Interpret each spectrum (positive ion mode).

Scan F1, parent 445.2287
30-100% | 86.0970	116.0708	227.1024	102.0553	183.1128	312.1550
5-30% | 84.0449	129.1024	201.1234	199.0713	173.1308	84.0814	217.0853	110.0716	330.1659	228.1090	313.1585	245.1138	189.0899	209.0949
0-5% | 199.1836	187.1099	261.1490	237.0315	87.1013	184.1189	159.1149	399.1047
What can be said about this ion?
C19H33N4O8+; most likely C19H32N4O8 as [M+H]+. No structure assigned. Estimated probability 0.97. It comes off at 1.5 min.
Peak formulas, by exact mass: 84.0449 C4H6NO+; 84.0814 C5H10N+; 86.0970 C5H12N+; 102.0553 C4H8NO2+; 110.0716 C5H8N3+; 116.0708 C5H10NO2+; 129.1024 C6H13N2O+; 183.1128 C9H15N2O2+; 199.0713 C8H11N2O4+; 201.1234 C9H17N2O3+; 217.0853 C13H13O3+; 227.1024 C10H15N2O4+; 228.1090 C7H18NO7+; 245.1138 C10H17N2O5+; 261.1490 C16H21O3+ (loss of C3H12N4O5); 312.1550 C14H22N3O5+ (loss of C5H11NO3); 330.1659 C14H24N3O6+ (loss of C5H9NO2)

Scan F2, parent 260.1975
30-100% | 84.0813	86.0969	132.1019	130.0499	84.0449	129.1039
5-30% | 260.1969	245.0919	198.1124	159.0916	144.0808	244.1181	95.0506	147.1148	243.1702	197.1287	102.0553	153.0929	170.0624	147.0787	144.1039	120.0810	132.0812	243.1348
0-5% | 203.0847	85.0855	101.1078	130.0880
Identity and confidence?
C12H26N3O3+; most likely C12H25N3O3 as [M+H]+. No structure assigned. Class: Carboxylic acids and derivatives. Estimated probability 0.93. It comes off at 1.4 min.
Peak formulas, by exact mass: 84.0449 C4H6NO+ (loss of C8H20N2O2); 84.0813 C5H10N+ (loss of C7H16N2O3); 86.0969 C5H12N+ (loss of C7H14N2O3); 101.1078 C5H13N2+ (loss of C7H13NO3); 102.0553 C4H8NO2+ (loss of C8H18N2O); 120.0810 C8H10N+ (loss of C4H16N2O3); 130.0499 C5H8NO3+ (loss of C7H18N2); 132.0812 C9H10N+ (loss of C3H16N2O3); 132.1019 C6H14NO2+ (loss of C6H12N2O); 197.1287 C10H17N2O2+ (loss of C2H9NO); 243.1702 C12H23N2O3+ (loss of NH3); 260.1969 C12H26N3O3+ precursor

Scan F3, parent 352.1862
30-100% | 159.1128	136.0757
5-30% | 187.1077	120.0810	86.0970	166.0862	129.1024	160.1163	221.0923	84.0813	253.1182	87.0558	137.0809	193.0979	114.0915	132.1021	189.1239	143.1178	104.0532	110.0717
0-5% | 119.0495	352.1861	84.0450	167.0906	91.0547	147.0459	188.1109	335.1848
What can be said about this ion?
C17H26N3O5+; most likely C17H25N3O5 as [M+H]+. No structure assigned. Estimated probability 0.97. It comes off at 2.1 min.
Peak formulas, by exact mass: 84.0813 C5H10N+; 86.0970 C5H12N+; 87.0558 C3H7N2O+; 110.0717 C5H8N3+; 114.0915 C6H12NO+; 119.0495 C8H7O+; 120.0810 C8H10N+; 129.1024 C6H13N2O+; 132.1021 C6H14NO2+; 136.0757 C8H10NO+; 143.1178 C7H15N2O+; 159.1128 C7H15N2O2+ (loss of C10H11NO3); 166.0862 C9H12NO2+ (loss of C8H14N2O3); 187.1077 C8H15N2O3+ (loss of C9H11NO2); 189.1239 C8H17N2O3+ (loss of C9H9NO2); 193.0979 C10H13N2O2+ (loss of C7H13NO3); 221.0923 C11H13N2O3+ (loss of C6H13NO2); 253.1182 C12H17N2O4+ (loss of C5H9NO); 352.1861 C17H26N3O5+ precursor

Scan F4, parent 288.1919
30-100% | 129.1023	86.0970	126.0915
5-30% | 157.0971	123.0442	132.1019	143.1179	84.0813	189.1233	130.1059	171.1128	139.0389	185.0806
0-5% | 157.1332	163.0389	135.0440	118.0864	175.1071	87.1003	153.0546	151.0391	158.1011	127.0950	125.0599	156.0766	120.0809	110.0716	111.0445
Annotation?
C13H26N3O4+; most likely C13H25N3O4 as [M+H]+. No structure assigned. Estimated probability 0.94. It comes off at 1.8 min.
Peak formulas, by exact mass: 84.0813 C5H10N+; 86.0970 C5H12N+; 123.0442 C7H7O2+ (loss of C6H19N3O2); 126.0915 C7H12NO+ (loss of C6H14N2O3); 129.1023 C6H13N2O+ (loss of C7H13NO3); 132.1019 C6H14NO2+ (loss of C7H12N2O2); 135.0440 C8H7O2+ (loss of C5H19N3O2); 139.0389 C7H7O3+ (loss of C6H19N3O); 143.1179 C7H15N2O+ (loss of C6H11NO3); 157.0971 C7H13N2O2+ (loss of C6H13NO2); 157.1332 C8H17N2O+ (loss of C5H9NO3); 171.1128 C8H15N2O2+ (loss of C5H11NO2); 185.0806 C9H13O4+ (loss of C4H13N3); 189.1233 C8H17N2O3+ (loss of C5H9NO)

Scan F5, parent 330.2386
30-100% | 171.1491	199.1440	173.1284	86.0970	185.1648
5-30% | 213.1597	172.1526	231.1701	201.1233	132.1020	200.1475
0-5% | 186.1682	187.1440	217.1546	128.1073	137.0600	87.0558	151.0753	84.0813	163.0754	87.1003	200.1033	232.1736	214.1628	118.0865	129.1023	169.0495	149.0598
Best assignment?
C16H32N3O4+; most likely C16H31N3O4 as [M+H]+. No structure assigned. Estimated probability 0.93. It comes off at 2.1 min.
Peak formulas, by exact mass: 86.0970 C5H12N+; 132.1020 C6H14NO2+ (loss of C10H18N2O2); 171.1491 C9H19N2O+ (loss of C7H13NO3); 173.1284 C8H17N2O2+ (loss of C8H15NO2); 185.1648 C10H21N2O+ (loss of C6H11NO3); 199.1440 C10H19N2O2+ (loss of C6H13NO2); 201.1233 C9H17N2O3+ (loss of C7H15NO); 213.1597 C11H21N2O2+ (loss of C5H11NO2); 231.1701 C11H23N2O3+ (loss of C5H9NO)

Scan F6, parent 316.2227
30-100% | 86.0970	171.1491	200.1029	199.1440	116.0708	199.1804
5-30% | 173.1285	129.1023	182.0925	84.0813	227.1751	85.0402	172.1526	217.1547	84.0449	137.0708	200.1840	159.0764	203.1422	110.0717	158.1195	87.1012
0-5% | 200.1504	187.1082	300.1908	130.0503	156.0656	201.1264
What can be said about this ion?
C15H30N3O4+; most likely C15H29N3O4 as [M+H]+. No structure assigned. Estimated probability 0.95. It comes off at 1.6 min.
Peak formulas, by exact mass: 84.0449 C4H6NO+; 84.0813 C5H10N+; 85.0402 C3H5N2O+; 86.0970 C5H12N+; 110.0717 C5H8N3+; 116.0708 C5H10NO2+; 129.1023 C6H13N2O+ (loss of C9H17NO3); 130.0503 C5H8NO3+ (loss of C10H22N2O); 137.0708 C7H9N2O+ (loss of C8H21NO3); 156.0656 C7H10NO3+ (loss of C8H20N2O); 159.0764 C6H11N2O3+ (loss of C9H19NO); 171.1491 C9H19N2O+ (loss of C6H11NO3); 173.1285 C8H17N2O2+ (loss of C7H13NO2); 187.1082 C8H15N2O3+ (loss of C7H15NO); 199.1440 C10H19N2O2+ (loss of C5H11NO2); 199.1804 C11H23N2O+ (loss of C4H7NO3); 200.1029 C8H14N3O3+ (loss of C7H16O); 217.1547 C10H21N2O3+ (loss of C5H9NO); 227.1751 C12H23N2O2+ (loss of C3H7NO2); 300.1908 C14H26N3O4+ (loss of CH4)
Possible structures for C15H29N3O4 [M+H]+ (probability): 13% Leu-Leu-Ala, CC(C)CC(N)C(=O)NC(CC(C)C)C(=O)NC(C)C(=O)O; 6% Leu-Ile-Ala, CCC(C)C(NC(=O)C(N)CC(C)C)C(=O)NC(C)C(=O)O; 5% Ile-Leu-Ala, CCC(C)C(N)C(=O)NC(CC(C)C)C(=O)NC(C)C(=O)O; 4% Ile-Ile-Ala, CCC(C)C(N)C(=O)NC(C(=O)NC(C)C(=O)O)C(C)CC; 72% something else

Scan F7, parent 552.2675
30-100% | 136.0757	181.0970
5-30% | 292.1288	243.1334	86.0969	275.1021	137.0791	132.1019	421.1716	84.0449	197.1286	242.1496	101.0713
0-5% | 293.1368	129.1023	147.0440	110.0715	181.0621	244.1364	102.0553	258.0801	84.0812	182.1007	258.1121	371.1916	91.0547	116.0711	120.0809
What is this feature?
C25H38N5O9+; most likely C25H37N5O9 as [M+H]+. No structure assigned. Class: Polypeptides. Estimated probability 0.99. It comes off at 2.0 min.
Peak formulas, by exact mass: 84.0449 C4H6NO+; 86.0969 C5H12N+; 101.0713 C4H9N2O+; 110.0715 C5H8N3+; 129.1023 C6H13N2O+; 132.1019 C6H14NO2+; 136.0757 C8H10NO+; 147.0440 C9H7O2+; 181.0970 C9H13N2O2+; 197.1286 C10H17N2O2+; 242.1496 C11H20N3O3+; 243.1334 C11H19N2O4+; 275.1021 C14H15N2O4+; 292.1288 C14H18N3O4+; 421.1716 C19H25N4O7+ (loss of C6H13NO2)

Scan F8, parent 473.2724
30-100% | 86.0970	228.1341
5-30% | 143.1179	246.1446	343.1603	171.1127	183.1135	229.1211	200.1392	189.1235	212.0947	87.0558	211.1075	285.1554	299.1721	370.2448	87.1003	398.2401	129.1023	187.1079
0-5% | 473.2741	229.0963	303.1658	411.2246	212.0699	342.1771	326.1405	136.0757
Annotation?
C20H37N6O7+; most likely C20H36N6O7 as [M+H]+. No structure assigned. Estimated probability 0.95. It comes off at 1.7 min.
Peak formulas, by exact mass: 86.0970 C5H12N+; 87.0558 C3H7N2O+; 129.1023 C6H13N2O+; 136.0757 C8H10NO+; 143.1179 C7H15N2O+; 171.1127 C8H15N2O2+; 183.1135 C9H15N2O2+; 187.1079 C8H15N2O3+; 189.1235 C8H17N2O3+; 200.1392 C9H18N3O2+; 211.1075 C10H15N2O3+; 212.0699 C13H10NO2+; 228.1341 C10H18N3O3+; 246.1446 C10H20N3O4+; 285.1554 C12H21N4O4+ (loss of C8H16N2O3); 299.1721 C13H23N4O4+ (loss of C7H14N2O3); 303.1658 C12H23N4O5+ (loss of C8H14N2O2); 342.1771 C14H24N5O5+ (loss of C6H13NO2); 343.1603 C14H23N4O6+ (loss of C6H14N2O); 370.2448 C17H32N5O4+ (loss of C3H5NO3); 398.2401 C18H32N5O5+ (loss of C2H5NO2); 411.2246 C19H31N4O6+ (loss of CH6N2O); 473.2741 C20H37N6O7+ precursor

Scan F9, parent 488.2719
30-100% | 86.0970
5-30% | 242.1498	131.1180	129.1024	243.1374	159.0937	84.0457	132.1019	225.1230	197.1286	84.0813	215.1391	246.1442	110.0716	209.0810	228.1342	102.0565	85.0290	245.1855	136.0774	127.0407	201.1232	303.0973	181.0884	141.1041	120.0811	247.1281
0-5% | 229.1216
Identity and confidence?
C21H38N5O8+; most likely C21H37N5O8 as [M+H]+. No structure assigned. Estimated probability 0.98. It comes off at 2.0 min.
Peak formulas, by exact mass: 84.0813 C5H10N+; 85.0290 C4H5O2+; 86.0970 C5H12N+; 110.0716 C5H8N3+; 120.0811 C8H10N+; 129.1024 C6H13N2O+; 131.1180 C6H15N2O+; 132.1019 C6H14NO2+; 197.1286 C10H17N2O2+; 201.1232 C9H17N2O3+; 209.0810 C11H13O4+; 215.1391 C10H19N2O3+; 225.1230 C11H17N2O3+; 228.1342 C10H18N3O3+; 229.1216 C15H17O2+; 242.1498 C11H20N3O3+; 243.1374 C16H19O2+; 245.1855 C12H25N2O3+; 246.1442 C10H20N3O4+; 247.1281 C10H19N2O5+

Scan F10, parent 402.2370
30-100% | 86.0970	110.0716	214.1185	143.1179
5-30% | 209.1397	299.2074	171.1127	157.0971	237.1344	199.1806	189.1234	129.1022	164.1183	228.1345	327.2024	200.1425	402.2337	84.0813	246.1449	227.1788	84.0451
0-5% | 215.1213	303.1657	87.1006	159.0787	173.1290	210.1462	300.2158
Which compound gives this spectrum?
C17H32N5O6+; most likely C17H31N5O6 as [M+H]+. No structure assigned. Estimated probability 0.94. It comes off at 1.5 min.
Peak formulas, by exact mass: 84.0451 C4H6NO+; 84.0813 C5H10N+; 86.0970 C5H12N+; 110.0716 C5H8N3+; 129.1022 C6H13N2O+; 143.1179 C7H15N2O+; 157.0971 C7H13N2O2+; 164.1183 C9H14N3+; 171.1127 C8H15N2O2+; 173.1290 C8H17N2O2+; 189.1234 C8H17N2O3+; 199.1806 C11H23N2O+; 200.1425 C14H18N+; 209.1397 C10H17N4O+ (loss of C7H15NO5); 214.1185 C9H16N3O3+ (loss of C8H16N2O3); 228.1345 C10H18N3O3+ (loss of C7H14N2O3); 246.1449 C10H20N3O4+ (loss of C7H12N2O2); 299.2074 C14H27N4O3+ (loss of C3H5NO3); 303.1657 C12H23N4O5+ (loss of C5H9NO); 327.2024 C15H27N4O4+ (loss of C2H5NO2); 402.2337 C17H32N5O6+ precursor

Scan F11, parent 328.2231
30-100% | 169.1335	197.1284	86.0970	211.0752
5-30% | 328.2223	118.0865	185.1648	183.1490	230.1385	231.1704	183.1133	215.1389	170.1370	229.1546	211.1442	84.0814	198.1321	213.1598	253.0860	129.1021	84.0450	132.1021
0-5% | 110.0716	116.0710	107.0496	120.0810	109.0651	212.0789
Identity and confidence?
C16H30N3O4+; most likely C16H29N3O4 as [M+H]+. No structure assigned. Estimated probability 0.93. It comes off at 2.0 min.
Peak formulas, by exact mass: 84.0450 C4H6NO+; 84.0814 C5H10N+; 86.0970 C5H12N+; 107.0496 C7H7O+; 109.0651 C7H9O+; 110.0716 C5H8N3+; 116.0710 C5H10NO2+; 118.0865 C5H12NO2+; 120.0810 C8H10N+; 129.1021 C6H13N2O+ (loss of C10H17NO3); 132.1021 C6H14NO2+ (loss of C10H16N2O2); 169.1335 C9H17N2O+ (loss of C7H13NO3); 183.1133 C9H15N2O2+ (loss of C7H15NO2); 183.1490 C10H19N2O+ (loss of C6H11NO3); 185.1648 C10H21N2O+ (loss of C6H9NO3); 197.1284 C10H17N2O2+ (loss of C6H13NO2); 211.1442 C11H19N2O2+ (loss of C5H11NO2); 213.1598 C11H21N2O2+ (loss of C5H9NO2); 215.1389 C10H19N2O3+ (loss of C6H11NO); 229.1546 C11H21N2O3+ (loss of C5H9NO); 230.1385 C11H20NO4+ (loss of C5H10N2); 231.1704 C11H23N2O3+ (loss of C5H7NO); 328.2223 C16H30N3O4+ precursor

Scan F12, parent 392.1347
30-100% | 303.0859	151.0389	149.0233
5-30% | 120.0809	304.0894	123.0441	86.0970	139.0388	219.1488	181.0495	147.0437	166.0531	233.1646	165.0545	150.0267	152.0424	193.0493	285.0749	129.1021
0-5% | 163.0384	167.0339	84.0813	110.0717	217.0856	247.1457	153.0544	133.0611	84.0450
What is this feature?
Composition C19H22NO8+; not identified further. Estimated probability 0.96. It comes off at 1.5 min.
Peak formulas, by exact mass: 123.0441 C7H7O2+; 139.0388 C7H7O3+; 147.0437 C9H7O2+; 149.0233 C8H5O3+; 151.0389 C8H7O3+; 163.0384 C9H7O3+; 165.0545 C9H9O3+; 167.0339 C8H7O4+; 181.0495 C9H9O4+; 193.0493 C10H9O4+ (loss of C9H13NO4); 285.0749 C16H13O5+ (loss of C3H9NO3); 303.0859 C16H15O6+ (loss of C3H7NO2)

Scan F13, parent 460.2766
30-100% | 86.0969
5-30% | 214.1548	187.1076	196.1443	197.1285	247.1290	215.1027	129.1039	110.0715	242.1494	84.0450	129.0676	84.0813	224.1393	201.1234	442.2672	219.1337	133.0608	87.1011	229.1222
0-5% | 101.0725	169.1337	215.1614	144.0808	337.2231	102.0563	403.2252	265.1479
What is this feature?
C20H38N5O7+; most likely C20H37N5O7 as [M+H]+. No structure assigned. Estimated probability 0.91. It comes off at 1.7 min.
Peak formulas, by exact mass: 84.0450 C4H6NO+; 84.0813 C5H10N+; 86.0969 C5H12N+; 110.0715 C5H8N3+; 133.0608 C4H9N2O3+; 144.0808 C10H10N+; 169.1337 C9H17N2O+; 187.1076 C8H15N2O3+; 196.1443 C10H18N3O+; 197.1285 C10H17N2O2+; 201.1234 C9H17N2O3+; 214.1548 C10H20N3O2+; 215.1027 C9H15N2O4+; 219.1337 C9H19N2O4+; 224.1393 C11H18N3O2+; 229.1222 C15H17O2+; 242.1494 C11H20N3O3+; 247.1290 C10H19N2O5+; 442.2672 C20H36N5O6+ (loss of H2O)

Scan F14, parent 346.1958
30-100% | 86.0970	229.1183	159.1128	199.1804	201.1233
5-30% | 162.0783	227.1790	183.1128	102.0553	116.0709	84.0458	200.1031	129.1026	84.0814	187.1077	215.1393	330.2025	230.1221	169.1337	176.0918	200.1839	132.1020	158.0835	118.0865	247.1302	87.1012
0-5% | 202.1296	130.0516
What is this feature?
C15H28N3O6+; most likely C15H27N3O6 as [M+H]+. No structure assigned. Estimated probability 0.94. It comes off at 1.3 min.
Peak formulas, by exact mass: 84.0814 C5H10N+; 86.0970 C5H12N+; 102.0553 C4H8NO2+; 116.0709 C5H10NO2+; 118.0865 C5H12NO2+; 129.1026 C6H13N2O+; 132.1020 C6H14NO2+; 159.1128 C7H15N2O2+ (loss of C8H13NO4); 162.0783 C9H10N2O+•; 169.1337 C9H17N2O+ (loss of C6H11NO5); 176.0918 C7H14NO4+ (loss of C8H14N2O2); 183.1128 C9H15N2O2+ (loss of C6H13NO4); 187.1077 C8H15N2O3+ (loss of C7H13NO3); 199.1804 C11H23N2O+ (loss of C4H5NO5); 200.1031 C8H14N3O3+ (loss of C7H14O3); 201.1233 C9H17N2O3+ (loss of C6H11NO3); 215.1393 C10H19N2O3+ (loss of C5H9NO3); 229.1183 C10H17N2O4+ (loss of C5H11NO2); 247.1302 C10H19N2O5+ (loss of C5H9NO)
Possible structures for C15H27N3O6 [M+H]+ (probability): 16% Leu-Asp-Val, CC(C)CC(N)C(=O)NC(CC(=O)O)C(=O)NC(C(=O)O)C(C)C; 6% Ile-Asp-Val, CCC(C)C(N)C(=O)NC(CC(=O)O)C(=O)NC(C(=O)O)C(C)C; 5% Glu-Val-Val, CC(C)C(NC(=O)C(NC(=O)C(N)CCC(=O)O)C(C)C)C(=O)O; 4% Asp-Leu-Val, CC(C)CC(NC(=O)C(N)CC(=O)O)C(=O)NC(C(=O)O)C(C)C; 69% something else

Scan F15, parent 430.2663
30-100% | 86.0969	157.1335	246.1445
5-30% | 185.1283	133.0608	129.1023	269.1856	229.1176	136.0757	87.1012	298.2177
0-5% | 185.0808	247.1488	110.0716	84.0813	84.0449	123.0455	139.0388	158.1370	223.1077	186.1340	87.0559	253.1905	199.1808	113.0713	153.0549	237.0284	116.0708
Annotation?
C19H36N5O6+; most likely C19H35N5O6 as [M+H]+. No structure assigned. Estimated probability 0.96. It comes off at 1.7 min.
Peak formulas, by exact mass: 86.0969 C5H12N+; 110.0716 C5H8N3+; 129.1023 C6H13N2O+; 133.0608 C4H9N2O3+; 136.0757 C8H10NO+; 157.1335 C8H17N2O+; 185.0808 C9H13O4+; 185.1283 C9H17N2O2+; 229.1176 C10H17N2O4+; 246.1445 C10H20N3O4+ (loss of C9H16N2O2); 269.1856 C14H25N2O3+ (loss of C5H11N3O3)

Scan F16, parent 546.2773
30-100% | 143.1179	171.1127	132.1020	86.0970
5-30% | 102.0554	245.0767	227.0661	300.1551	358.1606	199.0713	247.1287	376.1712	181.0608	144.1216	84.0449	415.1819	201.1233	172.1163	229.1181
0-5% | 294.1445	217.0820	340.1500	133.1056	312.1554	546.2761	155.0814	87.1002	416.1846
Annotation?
C23H40N5O10+; most likely C23H39N5O10 as [M+H]+. No structure assigned. Estimated probability 0.98. It comes off at 2.0 min.
Peak formulas, by exact mass: 84.0449 C4H6NO+; 86.0970 C5H12N+; 102.0554 C4H8NO2+; 132.1020 C6H14NO2+; 143.1179 C7H15N2O+; 171.1127 C8H15N2O2+; 181.0608 C8H9N2O3+; 199.0713 C8H11N2O4+; 201.1233 C9H17N2O3+; 217.0820 C8H13N2O5+; 227.0661 C9H11N2O5+; 229.1181 C10H17N2O4+; 245.0767 C9H13N2O6+; 247.1287 C10H19N2O5+; 294.1445 C14H20N3O4+; 300.1551 C13H22N3O5+; 340.1500 C15H22N3O6+; 358.1606 C15H24N3O7+ (loss of C8H16N2O3); 376.1712 C15H26N3O8+ (loss of C8H14N2O2); 415.1819 C17H27N4O8+ (loss of C6H13NO2); 546.2761 C23H40N5O10+ precursor

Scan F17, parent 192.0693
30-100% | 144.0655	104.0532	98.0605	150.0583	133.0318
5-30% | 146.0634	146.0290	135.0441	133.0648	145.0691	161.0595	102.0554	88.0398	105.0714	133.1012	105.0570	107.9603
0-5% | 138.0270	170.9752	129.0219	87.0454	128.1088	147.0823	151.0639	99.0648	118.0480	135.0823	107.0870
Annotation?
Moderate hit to N-acetyl-dl-methionine, CSCCC(N=C(C)O)C(=O)O; C7H13NO3S as [M+H]+. The formula is firmer than the structure. The spectrum does not separate it from CCCC(=O)NC(CS)C(=O)O. Class: Organic acids and derivatives / Carboxylic acids and derivatives. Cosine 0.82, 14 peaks. It comes off at 1.2 min.
Peak formulas, by exact mass: 98.0605 C5H8NO+ (loss of C2H6O2S); 102.0554 C4H8NO2+ (loss of C3H6OS); 104.0532 C4H10NS+ (loss of C3H4O3); 133.0318 C5H9O2S+ (loss of C2H5NO); 144.0655 C6H10NO3+ (loss of CH4S); 146.0634 C6H12NOS+ (loss of CH2O2); 150.0583 C5H12NO2S+ (loss of C2H2O)

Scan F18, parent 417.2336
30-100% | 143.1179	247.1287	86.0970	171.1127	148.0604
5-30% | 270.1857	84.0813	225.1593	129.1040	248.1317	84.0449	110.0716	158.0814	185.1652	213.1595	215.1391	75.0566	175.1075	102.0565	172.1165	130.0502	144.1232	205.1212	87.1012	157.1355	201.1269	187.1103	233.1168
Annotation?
C18H33N4O7+; most likely C18H32N4O7 as [M+H]+. No structure assigned. Class: Polypeptides. Estimated probability 0.94. It comes off at 1.6 min.
Peak formulas, by exact mass: 84.0449 C4H6NO+; 84.0813 C5H10N+; 86.0970 C5H12N+; 110.0716 C5H8N3+; 130.0502 C5H8NO3+; 143.1179 C7H15N2O+; 148.0604 C5H10NO4+; 158.0814 C7H12NO3+; 171.1127 C8H15N2O2+; 175.1075 C7H15N2O3+; 185.1652 C10H21N2O+; 201.1269 C14H17O+; 213.1595 C11H21N2O2+; 215.1391 C10H19N2O3+; 225.1593 C12H21N2O2+ (loss of C6H12N2O5); 247.1287 C10H19N2O5+ (loss of C8H14N2O2)

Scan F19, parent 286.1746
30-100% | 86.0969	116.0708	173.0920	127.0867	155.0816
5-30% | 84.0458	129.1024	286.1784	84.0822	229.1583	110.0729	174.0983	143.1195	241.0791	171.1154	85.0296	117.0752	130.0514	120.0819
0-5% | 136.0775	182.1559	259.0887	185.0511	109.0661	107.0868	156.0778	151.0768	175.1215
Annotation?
C13H24N3O4+; most likely C13H23N3O4 as [M+H]+. No structure assigned. Estimated probability 0.96. It comes off at 1.2 min.
Peak formulas, by exact mass: 86.0969 C5H12N+; 116.0708 C5H10NO2+ (loss of C8H14N2O2); 127.0867 C6H11N2O+ (loss of C7H13NO3); 129.1024 C6H13N2O+ (loss of C7H11NO3); 155.0816 C7H11N2O2+ (loss of C6H13NO2); 173.0920 C7H13N2O3+ (loss of C6H11NO); 286.1784 C13H24N3O4+ precursor
Possible structures for C13H23N3O4 [M+H]+ (probability): 21% CC(C)CC(N)C(=O)NCC(=O)N1CCCC1C(=O)O; 12% Gly-Leu-Pro, CC(C)CC(NC(=O)CN)C(=O)N1CCCC1C(=O)O; 5% Ile-Gly-Pro, CCC(C)C(N)C(=O)NCC(=O)N1CCCC1C(=O)O; 62% something else

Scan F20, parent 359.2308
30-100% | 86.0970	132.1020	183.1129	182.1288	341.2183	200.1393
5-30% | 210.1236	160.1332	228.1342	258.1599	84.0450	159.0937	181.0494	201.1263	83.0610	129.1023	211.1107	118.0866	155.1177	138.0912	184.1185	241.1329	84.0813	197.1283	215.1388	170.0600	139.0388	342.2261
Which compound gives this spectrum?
C16H31N4O5+; most likely C16H30N4O5 as [M+H]+. No structure assigned. Estimated probability 0.93. It comes off at 1.7 min.
Peak formulas, by exact mass: 83.0610 C4H7N2+; 84.0450 C4H6NO+; 84.0813 C5H10N+; 86.0970 C5H12N+; 118.0866 C5H12NO2+; 129.1023 C6H13N2O+; 132.1020 C6H14NO2+; 138.0912 C8H12NO+; 139.0388 C7H7O3+; 155.1177 C8H15N2O+; 160.1332 C8H18NO2+ (loss of C8H13N3O3); 170.0600 C11H8NO+ (loss of C5H23N3O4); 181.0494 C9H9O4+ (loss of C7H22N4O); 182.1288 C9H16N3O+ (loss of C7H15NO4); 183.1129 C9H15N2O2+ (loss of C7H16N2O3); 197.1283 C10H17N2O2+ (loss of C6H14N2O3); 200.1393 C9H18N3O2+ (loss of C7H13NO3); 210.1236 C10H16N3O2+ (loss of C6H15NO3); 211.1107 C13H13N3+•; 215.1388 C10H19N2O3+ (loss of C6H12N2O2); 228.1342 C10H18N3O3+ (loss of C6H13NO2); 241.1329 C15H17N2O+ (loss of CH14N2O4); 258.1599 C15H20N3O+ (loss of CH11NO4); 341.2183 C16H29N4O4+ (loss of H2O)

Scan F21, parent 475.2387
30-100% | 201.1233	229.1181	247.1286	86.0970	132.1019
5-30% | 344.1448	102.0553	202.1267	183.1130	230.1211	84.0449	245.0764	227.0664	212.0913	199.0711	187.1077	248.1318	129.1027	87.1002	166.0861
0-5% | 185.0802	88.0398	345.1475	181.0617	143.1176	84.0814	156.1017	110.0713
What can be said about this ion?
C20H35N4O9+; most likely C20H34N4O9 as [M+H]+. No structure assigned. Class: Polypeptides. Estimated probability 0.95. It comes off at 1.8 min.
Peak formulas, by exact mass: 84.0449 C4H6NO+; 86.0970 C5H12N+; 88.0398 C3H6NO2+; 102.0553 C4H8NO2+; 129.1027 C6H13N2O+; 132.1019 C6H14NO2+; 166.0861 C9H12NO2+; 181.0617 C8H9N2O3+; 183.1130 C9H15N2O2+; 185.0802 C9H13O4+; 187.1077 C8H15N2O3+; 199.0711 C8H11N2O4+; 201.1233 C9H17N2O3+; 212.0913 C10H14NO4+; 227.0664 C9H11N2O5+; 229.1181 C10H17N2O4+; 245.0764 C9H13N2O6+; 247.1286 C10H19N2O5+; 344.1448 C14H22N3O7+ (loss of C6H13NO2)

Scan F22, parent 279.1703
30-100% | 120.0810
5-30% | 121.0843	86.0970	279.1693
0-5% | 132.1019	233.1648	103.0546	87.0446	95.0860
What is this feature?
Level 2: H-Phe-Leu-OH | C15H22N2O3 | [M+H]+ | CC(C)CC(NC(=O)C(N)Cc1ccccc1)C(=O)O Alternative with the same formula: Phenylalanylisoleucine (CCC(C)C(NC(=O)C(N)Cc1ccccc1)C(=O)O). (Carboxylic acids and derivatives). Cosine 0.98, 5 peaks. It comes off at 2.1 min.
Peak formulas, by exact mass: 86.0970 C5H12N+ (loss of C10H11NO3); 103.0546 C8H7+ (loss of C7H16N2O3); 120.0810 C8H10N+ (loss of C7H13NO3); 132.1019 C6H14NO2+ (loss of C9H9NO); 233.1648 C14H21N2O+ (loss of CH2O2); 279.1693 C15H23N2O3+ precursor

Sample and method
Listed for the study as a whole: Homo sapiens, environmental samples
Acquired on: Orbitrap (Q-Exactive)
Study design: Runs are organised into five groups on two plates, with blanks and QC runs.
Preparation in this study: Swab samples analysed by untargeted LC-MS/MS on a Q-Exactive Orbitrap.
Material: swab
Repository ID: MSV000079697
